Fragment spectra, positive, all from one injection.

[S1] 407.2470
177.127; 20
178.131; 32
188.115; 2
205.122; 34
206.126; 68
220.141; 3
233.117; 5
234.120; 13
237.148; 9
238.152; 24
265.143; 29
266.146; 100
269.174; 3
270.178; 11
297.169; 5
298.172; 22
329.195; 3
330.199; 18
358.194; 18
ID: No confident match or formula. Eluted at 4.5 min.

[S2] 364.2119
95.085; 15 [C7H11+]
105.033; 4 [C7H5O+]
108.081; 4
123.080; 8 [C8H11O+]
150.091; 5 [C9H12NO+]
151.075; 12 [C9H11O2+]
155.107; 13 [C9H15O2+]
183.102; 5 [C10H15O3+]
188.107; 3
215.127; 6 [C11H19O4+]
230.154; 7 [C15H20NO+]
240.138; 14
244.169; 3
258.149; 31 [C16H20NO2+]
272.164; 10 [C17H22NO2+ (C3H8O3 lost)]
290.175; 100 [C17H24NO3+ (C3H6O2 lost)]
304.189; 4
364.212; 3 [precursor]
ID: C20H30NO5+; most likely C20H29NO5 as [M+H]+. No structure assigned. Confidence 0.99. Eluted at 4.5 min.

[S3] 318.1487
105.033; 100 [C7H5O+]
148.076; 43 [C9H10NO+]
158.096; 4 [C11H12N+]
214.159; 3
226.123; 3
258.149; 13
272.164; 3
286.140; 5
ID: Ion formula probably C21H20NO2+. Confidence 0.75. Eluted at 4.5 min.

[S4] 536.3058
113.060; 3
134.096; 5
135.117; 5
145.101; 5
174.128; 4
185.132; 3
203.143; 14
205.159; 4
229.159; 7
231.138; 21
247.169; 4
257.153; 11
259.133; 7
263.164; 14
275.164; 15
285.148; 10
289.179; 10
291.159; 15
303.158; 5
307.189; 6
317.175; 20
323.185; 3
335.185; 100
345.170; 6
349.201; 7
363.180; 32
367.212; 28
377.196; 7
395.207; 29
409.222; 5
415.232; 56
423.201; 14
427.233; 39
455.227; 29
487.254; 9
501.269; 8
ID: Unassigned. Eluted at 4.5 min.

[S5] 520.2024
104.047; 12
105.033; 100 [C7H5O+]
113.060; 2
120.065; 13
141.091; 2
155.070; 2
161.096; 2
179.070; 17 [C10H11O3+]
221.081; 3
247.133; 6 [C15H19O3+]
275.127; 3
293.138; 4
299.148; 4
307.154; 3
353.159; 3
ID: Formula only (level 4): C22H30O13, [M+NH4]+. Eluted at 4.5 min.

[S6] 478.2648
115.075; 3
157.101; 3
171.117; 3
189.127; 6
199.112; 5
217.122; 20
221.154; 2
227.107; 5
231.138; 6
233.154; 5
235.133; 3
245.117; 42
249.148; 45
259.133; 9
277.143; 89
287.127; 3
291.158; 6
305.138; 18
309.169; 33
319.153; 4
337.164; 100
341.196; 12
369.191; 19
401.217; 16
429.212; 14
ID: Unassigned. Eluted at 4.5 min.

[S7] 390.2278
85.065; 6 [C5H9O+]
95.085; 5 [C7H11+]
105.034; 40 [C7H5O+]
113.060; 8 [C6H9O2+]
120.081; 11 [C8H10N+]
123.080; 5 [C8H11O+]
158.097; 10 [C11H12N+]
172.112; 6 [C12H14N+]
174.091; 7 [C11H12NO+]
177.127; 6 [C12H17O+]
178.131; 9
188.107; 14 [C12H14NO+]
202.123; 7 [C13H16NO+]
205.122; 9 [C13H17O2+]
206.126; 17
232.133; 6 [C14H18NO2+]
238.152; 5
249.112; 7 [C14H17O4+]
249.148; 9 [C15H21O3+]
256.133; 6 [C16H18NO2+]
265.143; 5 [C15H21O4+]
266.147; 20
280.169; 7 [C19H22NO+]
284.164; 5 [C18H22NO2+]
288.159; 5 [C17H22NO3+]
298.179; 30 [C19H24NO2+ (C3H8O3 lost)]
302.175; 14 [C18H24NO3+ (C4H8O2 lost)]
308.164; 6 [C20H22NO2+ (C2H10O3 lost)]
309.169; 5 [C17H25O5+ (C5H7N lost)]
312.196; 5 [C20H26NO2+ (C2H6O3 lost)]
326.175; 24 [C20H24NO3+ (C2H8O2 lost)]
330.206; 43 [C20H28NO3+ (C2H4O2 lost)]
340.191; 7 [C21H26NO3+ (CH6O2 lost)]
358.201; 100 [C21H28NO4+ (CH4O lost)]
372.217; 10 [C22H30NO4+ (H2O lost)]
390.228; 70 [precursor]
ID: Ion formula C22H32NO5+; adduct and structure open. Confidence 0.91. Eluted at 4.5 min.

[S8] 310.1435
105.034; 35 [C7H5O+]
160.112; 47 [C11H14N+]
188.107; 100 [C12H14NO+]
ID: Ion formula C19H20NO3+; adduct and structure open. Confidence 0.98. Eluted at 4.6 min.

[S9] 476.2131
91.054; 24 [C7H7+]
101.060; 75 [C5H9O2+]
104.047; 6
113.060; 100 [C6H9O2+]
120.065; 5
135.080; 6 [C9H11O+]
143.070; 12 [C7H11O3+]
191.106; 2
223.133; 7 [C13H19O3+]
243.101; 2
255.171; 3
275.127; 3
277.143; 2
335.149; 3
ID: Ion formula probably C21H34NO11+. Confidence 0.59. Eluted at 4.6 min.

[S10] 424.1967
85.065; 2
105.033; 100 [C7H5O+]
121.101; 6 [C9H13+]
123.080; 3
147.080; 3
165.091; 6 [C10H13O2+]
175.075; 3
193.086; 14 [C11H13O3+]
207.102; 2
225.112; 19 [C12H17O4+]
253.107; 19 [C13H17O5+]
271.117; 8 [C13H19O6+]
285.133; 60 [C14H21O6+]
347.149; 3
375.144; 12 [C20H23O7+ (CH7NO lost)]
ID: C21H30NO8+; most likely C21H26O8 as [M+NH4]+. No structure assigned. Likely class: Benzene and substituted derivatives. Confidence 0.99. Eluted at 4.6 min.

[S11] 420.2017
109.065; 8 [C7H9O+]
123.080; 7 [C8H11O+]
132.081; 7 [C9H10N+]
134.096; 8 [C9H12N+]
141.091; 4 [C8H13O2+]
146.096; 15 [C10H12N+]
147.104; 7
148.076; 15 [C9H10NO+]
171.104; 12 [C12H13N+•]
172.112; 7 [C12H14N+]
174.091; 7 [C11H12NO+]
176.107; 23 [C11H14NO+]
183.102; 8 [C10H15O3+]
200.107; 100 [C13H14NO+]
212.143; 9 [C15H18N+]
224.107; 41 [C15H14NO+]
225.115; 7
240.138; 20 [C16H18NO+]
258.149; 56 [C16H20NO2+]
264.138; 8
268.133; 16 [C17H18NO2+]
282.148; 9 [C18H20NO2+]
284.128; 7 [C17H18NO3+]
292.131; 6
300.159; 7 [C18H22NO3+]
304.154; 28 [C17H22NO4+]
310.143; 4 [C19H20NO3+]
318.170; 61 [C18H24NO4+]
320.151; 5 [C17H22NO5+]
324.159; 9 [C20H22NO3+ (C2H8O4 lost)]
342.170; 76 [C20H24NO4+ (C2H6O3 lost)]
360.180; 22 [C20H26NO5+ (C2H4O2 lost)]
361.188; 9
370.165; 14 [C21H24NO5+ (CH6O2 lost)]
402.191; 60 [C22H28NO6+ (H2O lost)]
420.201; 35 [precursor]
ID: C22H30NO7+; most likely C22H29NO7 as [M+H]+. No structure assigned. Confidence 0.92. Eluted at 4.6 min.

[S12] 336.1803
105.033; 10 [C7H5O+]
106.037; 2
108.081; 13 [C7H10N+]
109.065; 8 [C7H9O+]
141.091; 100 [C8H13O2+]
169.086; 33 [C9H13O3+]
201.112; 27 [C10H17O4+]
229.107; 8 [C11H17O5+]
ID: Ion formula probably C18H26NO5+. Confidence 0.72. Eluted at 4.6 min.

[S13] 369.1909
83.086; 3
119.085; 3
123.117; 4
131.085; 4 [C10H11+]
133.065; 3
143.107; 3
154.078; 12 [C12H10+•]
161.132; 12 [C12H17+]
165.091; 6 [C10H13O2+]
171.117; 10 [C13H15+]
175.075; 3
189.127; 42 [C13H17O+]
196.934; 3
199.112; 11 [C14H15O+]
214.945; 4
217.122; 100 [C14H17O2+]
219.057; 9
221.154; 5 [C14H21O2+]
227.107; 2
231.138; 7 [C15H19O2+]
235.133; 6 [C14H19O3+]
245.117; 7
249.148; 52 [C15H21O3+]
259.133; 2
272.966; 2
274.981; 4
277.143; 39 [C16H21O4+ (C3H8O3 lost)]
281.174; 11 [C16H25O4+ (C3H4O3 lost)]
309.169; 4
ID: C19H29O7+; most likely C19H28O7 as [M+H]+. No structure assigned. Confidence 0.97. Eluted at 4.7 min.

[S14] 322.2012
95.086; 82 [C7H11+]
108.081; 11 [C7H10N+]
123.080; 49 [C8H11O+]
148.076; 3
151.075; 97 [C9H11O2+]
155.107; 100 [C9H15O2+]
183.102; 48 [C10H15O3+]
201.112; 11 [C10H17O4+]
215.128; 41 [C11H19O4+]
258.149; 2
290.175; 3
322.201; 31 [precursor]
ID: Ion formula C18H28NO4+; adduct and structure open. Confidence 0.98. Eluted at 4.7 min.

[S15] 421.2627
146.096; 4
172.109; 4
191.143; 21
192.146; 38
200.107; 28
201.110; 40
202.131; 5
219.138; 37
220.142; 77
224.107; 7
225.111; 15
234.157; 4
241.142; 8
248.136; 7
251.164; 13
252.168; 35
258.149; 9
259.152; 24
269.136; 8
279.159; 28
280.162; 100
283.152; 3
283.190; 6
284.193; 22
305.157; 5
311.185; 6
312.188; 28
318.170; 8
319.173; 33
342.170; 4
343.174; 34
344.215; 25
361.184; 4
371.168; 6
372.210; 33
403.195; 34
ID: Unassigned. Eluted at 4.7 min.

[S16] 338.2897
85.101; 20 [C6H13+]
89.060; 100
105.033; 3
107.070; 8 [C4H11O3+]
133.086; 45
151.096; 6 [C6H15O4+]
171.174; 2
177.112; 11
195.123; 39 [C8H19O5+]
215.201; 6
321.263; 42 [C17H37O5+ (NH3 lost)]
ID: C17H40NO5+; most likely C17H36O5 as [M+NH4]+. No structure assigned. Likely class: Organooxygen compounds. Confidence 1.00. Eluted at 4.8 min.
Structure candidates for C17H36O5 [M+NH4]+, most likely first: 2-[2-[2-(2-nonoxyethoxy)ethoxy]ethoxy]ethanol, CCCCCCCCCOCCOCCOCCOCCO, p=0.34; 2-[2-[2-[2-(7-methyloctoxy)ethoxy]ethoxy]ethoxy]ethanol, CC(C)CCCCCCOCCOCCOCCOCCO, p=0.06; none of these, p=0.60

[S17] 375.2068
105.033; 24 [C7H5O+]
134.096; 6 [C9H12N+]
150.091; 4
181.101; 6 [C14H13+]
195.080; 3
209.096; 3
223.076; 4
226.123; 8 [C15H16NO+]
238.123; 3
239.094; 38 [C15H13NO2+•]
254.117; 100 [C16H16NO2+]
256.133; 4
375.207; 30 [precursor]
ID: C24H27N2O2+; most likely C24H26N2O2 as [M+H]+. No structure assigned. Confidence 0.97. Eluted at 4.8 min.

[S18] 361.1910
105.033; 12 [C7H5O+]
226.122; 100 [C15H16NO+]
241.133; 21 [C15H17N2O+]
361.191; 16 [precursor]
ID: C23H25N2O2+; most likely C23H24N2O2 as [M+H]+. No structure assigned. Confidence 0.83. Eluted at 4.8 min.

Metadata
Organism or sample type: Homo sapiens
MS platform: Q Exactive
Preparation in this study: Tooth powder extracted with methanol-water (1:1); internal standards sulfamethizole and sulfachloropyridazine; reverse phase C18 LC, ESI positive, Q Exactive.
Clinical group: no disease reported
Extract: methanol-water (1:1)
Method: C18 reverse phase, ESI positive, Q Exactive
Material: tooth powder
Dataset: phase2 1000 teeth
